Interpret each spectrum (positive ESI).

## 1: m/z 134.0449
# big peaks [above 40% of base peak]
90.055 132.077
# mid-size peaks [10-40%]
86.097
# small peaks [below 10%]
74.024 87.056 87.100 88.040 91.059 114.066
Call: C4H8NO4+; most likely C4H7NO4 as [M+H]+. No structure assigned. Likely class: Carboxylic acids and derivatives. Estimated probability 0.94. RT 31 s.
Structure candidates for C4H7NO4 [M+H]+, most likely first: 2-(carboxyamino)propanoic acid, CC(NC(=O)O)C(=O)O: 14% | Aspartic acid, NC(CC(=O)O)C(=O)O: 6% | 2-[carboxy(methyl)amino]acetic acid, CN(CC(=O)O)C(=O)O: 4% | not listed: 76%
Peak assignments: 74.024: C2H4NO2+ loss of C2H4O2 | 90.055: C3H8NO2+ loss of CO2

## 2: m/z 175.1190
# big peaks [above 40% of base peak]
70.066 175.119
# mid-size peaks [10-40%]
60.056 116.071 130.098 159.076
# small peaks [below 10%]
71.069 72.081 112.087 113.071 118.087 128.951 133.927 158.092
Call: [M+H]+ of C6H14N4O2. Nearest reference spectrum Arginine, C(CNC(=N)N)CC(N)C(=O)O; the fit is partial, so an isomer is as likely. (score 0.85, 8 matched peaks). RT 32 s.
Peak assignments: 70.066: C4H8N+ | 72.081: C4H10N+ | 112.087: C5H10N3+ loss of CH5NO2 | 116.071: C5H10NO2+ loss of CH5N3 | 130.098: C5H12N3O+ loss of CH3NO | 158.092: C6H12N3O2+ loss of NH3 | 175.119: precursor

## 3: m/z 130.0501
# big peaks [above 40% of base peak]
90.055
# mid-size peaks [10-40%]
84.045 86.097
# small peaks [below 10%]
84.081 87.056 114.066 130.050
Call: The ion is C5H8NO3+. Estimated probability 0.99. RT 34 s.
Structure candidates, most likely first: Pyroglutamic acid, O=C1CCC(C(=O)O)N1 as [M+H]+: 30% | glutamic acid, NC(CCC(=O)O)C(=O)O as [M+H-H2O]+: 4% | not listed: 66%
Peak assignments: 84.045: C4H6NO+ loss of CH2O2 | 130.050: precursor

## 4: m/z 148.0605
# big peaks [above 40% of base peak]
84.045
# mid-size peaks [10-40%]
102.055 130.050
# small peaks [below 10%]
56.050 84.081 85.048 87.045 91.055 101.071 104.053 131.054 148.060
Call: C5H9NO4, seen as [M+H]+. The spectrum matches glutamic acid, NC(CCC(=O)O)C(=O)O (MSI level 2). Compound class: Organic acids and derivatives / Carboxylic acids and derivatives. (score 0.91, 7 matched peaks). RT 36 s.
Peak assignments: 56.050: C3H6N+ loss of C2H4O4 | 84.045: C4H6NO+ loss of CH2O2 + H2O | 102.055: C4H8NO2+ loss of CH2O2 | 130.050: C5H8NO3+ loss of H2O | 148.060: precursor

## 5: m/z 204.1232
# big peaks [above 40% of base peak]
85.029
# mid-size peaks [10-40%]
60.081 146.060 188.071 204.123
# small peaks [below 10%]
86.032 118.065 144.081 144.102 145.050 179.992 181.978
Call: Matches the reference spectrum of Acetylcarnitine. Formula C9H18NO4, ion [M]+, structure CC(=O)OC(CC(=O)O)C[N+](C)(C)C. Isomers are not excluded. (Lipids and lipid-like molecules > Fatty Acyls). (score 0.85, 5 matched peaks). RT 37 s.
Peak assignments: 60.081: C3H10N+ protonated trimethylamine | 85.029: C4H5O2+ acylcarnitine marker | 144.102: C7H14NO2+ loss of C2H4O2 | 145.050: C6H9O4+ (piece *CC(CC(=O)O)OC(C)=O) | 204.123: precursor

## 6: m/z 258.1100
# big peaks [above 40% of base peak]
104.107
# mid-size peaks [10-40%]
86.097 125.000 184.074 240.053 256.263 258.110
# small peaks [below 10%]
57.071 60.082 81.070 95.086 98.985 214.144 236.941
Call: The ion is C8H21NO6P+. Estimated probability 1.00. RT 38 s.
Peak assignments: 57.071: C4H9+ | 60.082: C3H10N+ | 81.070: C6H9+ | 86.097: C5H12N+ | 95.086: C7H11+ | 98.985: H4O4P+ | 104.107: C5H14NO+ | 125.000: C2H6O4P+ | 184.074: C5H15NO4P+ loss of C3H6O2 | 258.110: precursor

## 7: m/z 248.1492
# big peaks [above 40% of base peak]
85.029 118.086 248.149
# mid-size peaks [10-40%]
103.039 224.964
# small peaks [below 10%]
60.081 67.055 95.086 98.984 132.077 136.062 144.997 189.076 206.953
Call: Lipid: CAR 4:0;O (C11H21NO5, [M+H]+). RT 38 s.
Peak assignments: 60.081: C3H10N+ | 85.029: C4H5O2+ | 95.086: C7H11+ | 103.039: C4H7O3+ | 118.086: C5H12NO2+ | 189.076: C8H13O5+ loss of C3H9N | 248.149: precursor

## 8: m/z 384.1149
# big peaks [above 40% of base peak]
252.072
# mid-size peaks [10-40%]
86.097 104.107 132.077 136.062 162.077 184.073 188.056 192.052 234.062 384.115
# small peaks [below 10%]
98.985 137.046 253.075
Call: C14H17N5O8, [M+H]+: S-N6-succinyladenosine or an isomer (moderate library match). O=C(O)CC(Nc1ncnc2c1ncn2C1OC(CO)C(O)C1O)C(=O)O. Belongs to Nucleosides, nucleotides, and analogues / Purine nucleosides. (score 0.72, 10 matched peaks). RT 40 s.

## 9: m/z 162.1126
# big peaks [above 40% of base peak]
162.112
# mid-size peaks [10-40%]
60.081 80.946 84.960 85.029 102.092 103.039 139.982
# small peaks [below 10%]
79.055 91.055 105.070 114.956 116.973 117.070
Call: The ion is C7H16NO3+. Estimated probability 1.00. RT 47 s.
Peak assignments: 60.081: C3H10N+ | 79.055: C6H7+ loss of CH9NO3 | 85.029: C4H5O2+ loss of C3H11NO | 91.055: C7H7+ loss of H9NO3 | 102.092: C5H12NO+ loss of C2H4O2 | 103.039: C4H7O3+ loss of C3H9N | 162.112: precursor

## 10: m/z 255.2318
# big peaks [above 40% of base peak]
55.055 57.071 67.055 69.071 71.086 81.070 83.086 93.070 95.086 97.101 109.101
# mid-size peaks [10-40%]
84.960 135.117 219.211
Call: The ion is C16H31O2+. Likely class: Fatty Acyls. Estimated probability 1.00. RT 58 s.
Peak assignments: 55.055: C4H7+ | 57.071: C4H9+ | 67.055: C5H7+ | 69.071: C5H9+ | 71.086: C5H11+ | 81.070: C6H9+ | 83.086: C6H11+ | 93.070: C7H9+ | 95.086: C7H11+ | 97.101: C7H13+ | 109.101: C8H13+ | 135.117: C10H15+ | 219.211: C16H27+ loss of 2 H2O

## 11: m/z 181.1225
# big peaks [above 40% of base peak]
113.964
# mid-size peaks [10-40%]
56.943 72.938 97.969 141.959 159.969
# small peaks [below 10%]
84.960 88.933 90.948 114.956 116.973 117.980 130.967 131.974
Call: No annotation. RT 67 s.

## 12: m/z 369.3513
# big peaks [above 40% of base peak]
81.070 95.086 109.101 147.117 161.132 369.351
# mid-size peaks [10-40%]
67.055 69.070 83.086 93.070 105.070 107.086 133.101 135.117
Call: The ion is C27H45+. Estimated probability 1.00. RT 70 s.
Peak assignments: 67.055: C5H7+ | 69.070: C5H9+ | 81.070: C6H9+ | 83.086: C6H11+ | 93.070: C7H9+ | 95.086: C7H11+ | 105.070: C8H9+ | 107.086: C8H11+ | 109.101: C8H13+ | 133.101: C10H13+ | 135.117: C10H15+ | 147.117: C11H15+ | 161.132: C12H17+ | 369.351: precursor

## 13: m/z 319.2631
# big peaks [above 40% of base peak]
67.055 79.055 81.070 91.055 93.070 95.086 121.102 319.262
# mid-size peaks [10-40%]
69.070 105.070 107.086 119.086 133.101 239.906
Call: Not annotated. RT 72 s.

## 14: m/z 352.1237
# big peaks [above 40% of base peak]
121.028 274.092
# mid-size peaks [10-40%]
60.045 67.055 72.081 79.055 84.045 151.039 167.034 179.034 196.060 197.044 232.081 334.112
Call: C13H22NO10+; most likely C13H21NO10 as [M+H]+. No structure assigned. Likely class: Organooxygen compounds. Estimated probability 0.93. RT 81 s.
Structure candidates for C13H21NO10 [M+H]+, most likely first: N-Acetyl-9-O-acetylneuraminic acid, CC(=O)NC1C(O)CC(O)(C(=O)O)OC1C(O)C(O)COC(C)=O: 28% | CC(=O)NC1C(OC(C)=O)CC(O)(C(=O)O)OC1C(O)C(O)CO: 12% | 7-O-Acetyl-N-acetylneuraminic acid, CC(=O)NC1C(O)CC(O)(C(=O)O)OC1C(OC(C)=O)C(O)CO: 7% | CC(=O)NC1C(O)CC(OC(C)=O)(C(=O)O)OC1C(O)C(O)CO: 4% | CC(=O)N(C(C)=O)C1C(O)CC(O)(C(=O)O)OC1C(O)C(O)CO: 3% | not listed: 46%
Peak assignments: 60.045: C2H6NO+ | 67.055: C5H7+ | 72.081: C4H10N+ | 79.055: C6H7+ | 84.045: C4H6NO+ | 121.028: C7H5O2+ | 151.039: C8H7O3+ | 167.034: C8H7O4+ | 179.034: C9H7O4+ | 232.081: C9H14NO6+ | 274.092: C11H16NO7+ loss of C2H6O3

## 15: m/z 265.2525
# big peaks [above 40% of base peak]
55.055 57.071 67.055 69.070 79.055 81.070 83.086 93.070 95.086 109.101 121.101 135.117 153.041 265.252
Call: The ion is C18H33O+. Estimated probability 1.00. RT 83 s.
Peak assignments: 55.055: C4H7+ | 57.071: C4H9+ | 67.055: C5H7+ | 69.070: C5H9+ | 79.055: C6H7+ | 81.070: C6H9+ | 83.086: C6H11+ | 93.070: C7H9+ | 95.086: C7H11+ | 109.101: C8H13+ | 121.101: C9H13+ | 135.117: C10H15+ | 265.252: precursor

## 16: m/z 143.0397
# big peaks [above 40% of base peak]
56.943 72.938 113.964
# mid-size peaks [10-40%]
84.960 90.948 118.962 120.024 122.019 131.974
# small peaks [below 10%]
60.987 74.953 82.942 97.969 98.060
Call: Unknown. RT 90 s.

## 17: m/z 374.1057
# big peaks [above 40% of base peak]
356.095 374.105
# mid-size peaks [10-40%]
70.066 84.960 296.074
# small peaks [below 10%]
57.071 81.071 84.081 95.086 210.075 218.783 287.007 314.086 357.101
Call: Tentative composition C13H21NNaO10+. Estimated probability 0.74. RT 96 s.
Structure candidates for C13H21NO10 [M+Na]+, most likely first: N-Acetyl-9-O-acetylneuraminic acid, CC(=O)NC1C(O)CC(O)(C(=O)O)OC1C(O)C(O)COC(C)=O: 30% | 7-O-Acetyl-N-acetylneuraminic acid, CC(=O)NC1C(O)CC(O)(C(=O)O)OC1C(OC(C)=O)C(O)CO: 9% | CC(=O)NC1C(O)CC(O)(C(=O)O)OC1C(O)C(CO)OC(C)=O: 7% | CC(=O)NC1C(OC(C)=O)CC(O)(C(=O)O)OC1C(O)C(O)CO: 6% | CC(=O)NC(C(O)CC(=O)C(=O)O)C(O)C(O)C(CO)OC(C)=O: 5% | not listed: 43%
Peak assignments: 57.071: C4H9+ | 70.066: C4H8N+ | 81.071: C6H9+ | 84.081: C5H10N+ | 95.086: C7H11+ | 210.075: C8H13NNaO4+ | 296.074: C11H15NNaO7+ loss of C2H6O3 | 314.086: C11H17NNaO8+ loss of C2H4O2 | 356.095: C13H19NNaO9+ loss of H2O | 374.105: precursor

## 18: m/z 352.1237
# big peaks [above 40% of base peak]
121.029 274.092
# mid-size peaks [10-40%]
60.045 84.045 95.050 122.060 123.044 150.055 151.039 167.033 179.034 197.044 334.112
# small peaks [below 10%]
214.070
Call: C13H22NO10+; most likely C13H21NO10 as [M+H]+. No structure assigned. Likely class: Organooxygen compounds. Estimated probability 0.94. RT 113 s.
Structure candidates for C13H21NO10 [M+H]+, most likely first: N-Acetyl-9-O-acetylneuraminic acid, CC(=O)NC1C(O)CC(O)(C(=O)O)OC1C(O)C(O)COC(C)=O: 28% | CC(=O)NC1C(OC(C)=O)CC(O)(C(=O)O)OC1C(O)C(O)CO: 12% | 7-O-Acetyl-N-acetylneuraminic acid, CC(=O)NC1C(O)CC(O)(C(=O)O)OC1C(OC(C)=O)C(O)CO: 7% | CC(=O)NC1C(O)CC(OC(C)=O)(C(=O)O)OC1C(O)C(O)CO: 4% | CC(=O)N(C(C)=O)C1C(O)CC(O)(C(=O)O)OC1C(O)C(O)CO: 3% | not listed: 46%
Peak assignments: 60.045: C2H6NO+ | 84.045: C4H6NO+ | 95.050: C6H7O+ | 121.029: C7H5O2+ | 122.060: C7H8NO+ | 123.044: C7H7O2+ | 150.055: C8H8NO2+ | 151.039: C8H7O3+ | 167.033: C8H7O4+ | 179.034: C9H7O4+ | 274.092: C11H16NO7+ loss of C2H6O3

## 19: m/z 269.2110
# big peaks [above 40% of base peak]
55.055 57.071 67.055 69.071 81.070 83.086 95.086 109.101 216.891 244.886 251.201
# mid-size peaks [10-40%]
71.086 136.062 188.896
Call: The ion is C16H29O3+. Estimated probability 0.97. RT 114 s.
Peak assignments: 55.055: C4H7+ | 57.071: C4H9+ | 67.055: C5H7+ | 69.071: C5H9+ | 71.086: C5H11+ | 81.070: C6H9+ | 83.086: C6H11+ | 95.086: C7H11+ | 109.101: C8H13+ | 251.201: C16H27O2+ loss of H2O

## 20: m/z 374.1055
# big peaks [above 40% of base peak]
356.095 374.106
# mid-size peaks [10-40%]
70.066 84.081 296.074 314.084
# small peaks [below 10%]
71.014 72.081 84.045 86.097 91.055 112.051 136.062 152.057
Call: C13H21NNaO10+; most likely C13H21NO10 as [M+Na]+. No structure assigned. Estimated probability 0.91. RT 118 s.
Structure candidates for C13H21NO10 [M+Na]+, most likely first: N-Acetyl-9-O-acetylneuraminic acid, CC(=O)NC1C(O)CC(O)(C(=O)O)OC1C(O)C(O)COC(C)=O: 16% | CC(=O)NC1C(OC(C)=O)CC(O)(C(=O)O)OC1C(O)C(O)CO: 14% | 7-O-Acetyl-N-acetylneuraminic acid, CC(=O)NC1C(O)CC(O)(C(=O)O)OC1C(OC(C)=O)C(O)CO: 7% | CC(=O)NC1C(O)CC(O)(C(=O)O)OC1C(O)C(CO)OC(C)=O: 4% | not listed: 59%
Peak assignments: 70.066: C4H8N+ | 71.014: C3H3O2+ | 72.081: C4H10N+ | 84.045: C4H6NO+ | 84.081: C5H10N+ | 86.097: C5H12N+ | 91.055: C7H7+ | 136.062: C4H10NO4+ | 296.074: C11H15NNaO7+ loss of C2H6O3 | 356.095: C13H19NNaO9+ loss of H2O | 374.106: precursor

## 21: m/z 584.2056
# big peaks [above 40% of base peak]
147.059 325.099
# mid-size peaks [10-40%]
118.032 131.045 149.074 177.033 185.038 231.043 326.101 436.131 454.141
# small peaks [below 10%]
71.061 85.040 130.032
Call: C21H38N5O10S2+; most likely C21H37N5O10S2 as [M+H]+. No structure assigned. Estimated probability 0.93. RT 120 s.
Structure candidates for C21H37N5O10S2 [M+H]+, most likely first: CC(C)(CO)C(O)C(=O)NCCC(=O)NCCSSCC(NC(=O)CCC(N)C(=O)O)C(=O)NCC(=O)O (in silico): 23% | not listed: 77%
Peak assignments: 71.061: C3H7N2+ | 85.040: C3H5N2O+ | 118.032: C4H8NOS+ | 130.032: C5H8NOS+ | 131.045: C4H7N2O3+ | 147.059: C5H11N2OS+ | 149.074: C5H13N2OS+ | 185.038: C7H9N2O2S+ | 454.141: C18H24N5O7S+

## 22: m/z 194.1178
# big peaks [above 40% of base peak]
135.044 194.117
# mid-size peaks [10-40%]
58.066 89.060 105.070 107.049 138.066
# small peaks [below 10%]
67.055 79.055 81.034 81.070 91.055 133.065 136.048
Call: The ion is C11H16NO2+. Estimated probability 0.95. RT 121 s.
Peak assignments: 58.066: C3H8N+ | 67.055: C5H7+ | 79.055: C6H7+ | 81.034: C5H5O+ | 81.070: C6H9+ | 91.055: C7H7+ | 105.070: C8H9+ loss of C3H7NO2 | 107.049: C7H7O+ loss of C4H9NO | 133.065: C9H9O+ loss of C2H7NO | 135.044: C8H7O2+ loss of C3H9N | 194.117: precursor

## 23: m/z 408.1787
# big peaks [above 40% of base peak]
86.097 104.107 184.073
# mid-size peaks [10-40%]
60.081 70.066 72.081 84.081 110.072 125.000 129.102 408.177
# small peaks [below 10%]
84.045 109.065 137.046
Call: C17H23FN7O4+ fits the precursor and fragments; [M+H]+ of C17H22FN7O4. Structure not assigned. RT 127 s.
Peak assignments: 60.081: C3H10N+ | 70.066: C4H8N+ | 72.081: C4H10N+ | 84.045: C4H6NO+ | 84.081: C5H10N+ | 86.097: C5H12N+ | 104.107: C5H14NO+ | 109.065: C7H9O+ | 110.072: C5H8N3+ | 129.102: C6H13N2O+ | 137.046: C5H5N4O+ | 184.073: C4H11FN3O4+ | 408.177: precursor

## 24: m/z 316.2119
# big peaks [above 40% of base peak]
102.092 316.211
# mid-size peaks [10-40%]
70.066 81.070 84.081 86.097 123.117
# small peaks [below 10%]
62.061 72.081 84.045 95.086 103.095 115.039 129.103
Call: C16H30NO5+; most likely C16H29NO5 as [M+H]+. No structure assigned. Likely class: Fatty Acyls. Estimated probability 0.93. RT 128 s.
Structure candidates for C16H29NO5 [M+H]+, most likely first: COC(=O)CCC(=O)OCCN1C(C)(C)CC(O)CC1(C)C: 10% | CC1(C)CC(OC(=O)CCCC(=O)O)CC(C)(C)N1CCO (in silico): 4% | COC(=O)CCC(=O)OC1CC(C)(C)N(CCO)C(C)(C)C1 (in silico): 4% | not listed: 82%
Peak assignments: 62.061: C2H8NO+ | 70.066: C4H8N+ | 72.081: C4H10N+ | 81.070: C6H9+ | 84.045: C4H6NO+ | 84.081: C5H10N+ | 86.097: C5H12N+ | 102.092: C5H12NO+ | 115.039: C5H7O3+ | 123.117: C9H15+ | 316.211: precursor

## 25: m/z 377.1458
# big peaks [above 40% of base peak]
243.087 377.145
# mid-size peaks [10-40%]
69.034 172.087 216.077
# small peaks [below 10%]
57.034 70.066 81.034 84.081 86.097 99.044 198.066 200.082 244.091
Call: C17H20N4O6, seen as [M+H]+. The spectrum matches Riboflavin, Cc1cc2nc3c(=O)[nH]c(=O)nc-3n(CC(O)C(O)C(O)CO)c2cc1C (MSI level 2). Isomers are not excluded. Belongs to Organoheterocyclic compounds / Pteridines and derivatives. RT 128 s.
Peak assignments: 57.034: C3H5O+ | 69.034: C4H5O+ | 81.034: C5H5O+ | 99.044: C5H7O2+ | 172.087: C10H10N3+ | 198.066: C11H8N3O+ | 200.082: C11H10N3O+ | 216.077: C11H10N3O2+ | 377.145: precursor

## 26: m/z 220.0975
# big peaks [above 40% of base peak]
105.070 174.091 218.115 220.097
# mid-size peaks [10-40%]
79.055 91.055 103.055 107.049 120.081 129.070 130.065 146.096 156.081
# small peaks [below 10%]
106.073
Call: The ion is C12H14NO3+. Likely class: Carboxylic acids and derivatives. Estimated probability 0.99. RT 137 s.
Peak assignments: 79.055: C6H7+ | 91.055: C7H7+ | 103.055: C8H7+ | 105.070: C8H9+ | 107.049: C7H7O+ | 120.081: C8H10N+ | 129.070: C10H9+ loss of C2H5NO3 | 130.065: C9H8N+ loss of C3H6O3 | 146.096: C10H12N+ loss of C2H2O3 | 156.081: C11H10N+ loss of CH2O2 + H2O | 174.091: C11H12NO+ loss of CH2O2 | 220.097: precursor

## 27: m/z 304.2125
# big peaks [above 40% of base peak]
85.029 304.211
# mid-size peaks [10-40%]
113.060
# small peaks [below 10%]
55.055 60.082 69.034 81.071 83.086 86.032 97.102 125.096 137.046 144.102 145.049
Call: Lipid: CAR 8:0;O (C15H29NO5, [M+H]+). RT 137 s.
Peak assignments: 55.055: C4H7+ | 60.082: C3H10N+ | 69.034: C4H5O+ | 85.029: C4H5O2+ | 113.060: C6H9O2+ | 145.049: C6H9O4+ | 304.211: precursor

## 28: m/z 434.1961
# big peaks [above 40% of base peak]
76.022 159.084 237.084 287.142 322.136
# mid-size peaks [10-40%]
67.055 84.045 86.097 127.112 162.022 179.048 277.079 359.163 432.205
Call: C18H32N3O7S+; most likely C18H31N3O7S as [M+H]+. No structure assigned. Likely class: Carboxylic acids and derivatives. Estimated probability 0.91. RT 141 s.
Structure candidates for C18H31N3O7S [M+H]+, most likely first: CCCCCC(=O)CCSCC(NC(=O)CCC(N)C(=O)O)C(=O)NCC(=O)O (in silico): 22% | not listed: 78%
Peak assignments: 67.055: C5H7+ | 76.022: C2H6NS+ | 84.045: C4H6NO+ | 86.097: C5H12N+ | 127.112: C8H15O+ | 159.084: C8H15OS+ | 179.048: C5H11N2O3S+ | 322.136: C16H22N2O3S+•

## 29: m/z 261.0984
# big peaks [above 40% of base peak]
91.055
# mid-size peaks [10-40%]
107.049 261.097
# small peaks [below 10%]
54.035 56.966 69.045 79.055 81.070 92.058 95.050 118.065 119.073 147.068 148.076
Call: Neutral formula C12H12N4O3 ([M+H]+); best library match Benznidazole, SMILES O=C(Cn1ccnc1[N+](=O)[O-])NCc1ccccc1. Belongs to Organic 1,3-dipolar compounds > Allyl-type 1,3-dipolar organic compounds. RT 142 s.
Peak assignments: 54.035: C3H4N+ | 69.045: C3H5N2+ | 79.055: C6H7+ (piece *c1ccccc1) | 91.055: C7H7+ benzyl/tropylium | 95.050: C6H7O+ | 107.049: C7H7O+ | 118.065: C8H8N+ | 148.076: C9H10NO+ (piece *CC(=O)NCc1ccccc1) | 261.097: precursor

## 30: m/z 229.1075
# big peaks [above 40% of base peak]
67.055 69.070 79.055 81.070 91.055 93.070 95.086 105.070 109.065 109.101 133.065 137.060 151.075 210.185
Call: C11H17O5+; most likely C11H16O5 as [M+H]+. No structure assigned. Estimated probability 0.90. RT 144 s.
Peak assignments: 67.055: C5H7+ | 69.070: C5H9+ | 79.055: C6H7+ | 81.070: C6H9+ | 91.055: C7H7+ | 93.070: C7H9+ | 95.086: C7H11+ | 105.070: C8H9+ | 109.065: C7H9O+ | 109.101: C8H13+ | 133.065: C9H9O+ loss of C2H8O4 | 137.060: C8H9O2+ loss of C3H8O3 | 151.075: C9H11O2+ loss of C2H6O3

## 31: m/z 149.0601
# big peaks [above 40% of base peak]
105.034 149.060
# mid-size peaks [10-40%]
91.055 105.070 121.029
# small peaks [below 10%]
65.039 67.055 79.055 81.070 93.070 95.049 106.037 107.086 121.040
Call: The ion is C9H9O2+. Estimated probability 1.00. RT 145 s.
Structure candidates, most likely first: Ethyl salicylate, CCOC(=O)c1ccccc1O as [M+H-H2O]+: 11% | Vinyl benzoate, C=COC(=O)c1ccccc1 as [M+H]+: 5% | 4-ethoxybenzoic acid, CCOc1ccc(C(=O)O)cc1 as [M+H-H2O]+: 3% | not listed: 81%
Peak assignments: 65.039: C5H5+ loss of C4H4O2 | 67.055: C5H7+ loss of C4H2O2 | 79.055: C6H7+ loss of C3H2O2 | 91.055: C7H7+ loss of C2H2O2 | 93.070: C7H9+ loss of C2O2 | 95.049: C6H7O+ loss of C3H2O | 105.034: C7H5O+ loss of C2H4O | 105.070: C8H9+ loss of CO2 | 121.029: C7H5O2+ loss of C2H4 | 149.060: precursor

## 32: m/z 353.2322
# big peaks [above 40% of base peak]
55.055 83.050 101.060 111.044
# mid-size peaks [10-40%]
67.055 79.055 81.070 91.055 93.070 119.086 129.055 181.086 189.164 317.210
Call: The ion is C20H33O5+. Estimated probability 1.00. RT 147 s.
Peak assignments: 55.055: C4H7+ | 67.055: C5H7+ | 79.055: C6H7+ | 81.070: C6H9+ | 83.050: C5H7O+ | 91.055: C7H7+ | 93.070: C7H9+ | 101.060: C5H9O2+ | 111.044: C6H7O2+ | 119.086: C9H11+ | 129.055: C6H9O3+ | 181.086: C10H13O3+ | 189.164: C14H21+

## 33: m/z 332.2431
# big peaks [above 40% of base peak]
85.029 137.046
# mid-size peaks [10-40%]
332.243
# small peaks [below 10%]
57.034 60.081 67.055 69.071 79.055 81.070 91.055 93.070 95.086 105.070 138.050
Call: Level 3: CAR 10:0;O | C17H33NO5 | [M+H]+. RT 147 s.
Peak assignments: 60.081: C3H10N+ | 67.055: C5H7+ | 69.071: C5H9+ | 79.055: C6H7+ | 81.070: C6H9+ | 85.029: C4H5O2+ | 91.055: C7H7+ | 137.046: C4H9O5+ | 332.243: precursor

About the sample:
Sample origin: Mus musculus
MS platform: Q Exactive
Preparation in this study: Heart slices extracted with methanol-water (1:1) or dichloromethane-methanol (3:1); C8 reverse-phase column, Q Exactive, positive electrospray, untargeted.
Method: C8 column, positive mode, Q Exactive
Latitude and longitude as deposited: 35.19 N, 97.44 W
Extract: methanol-water (1:1)
Material: heart slices
Dataset: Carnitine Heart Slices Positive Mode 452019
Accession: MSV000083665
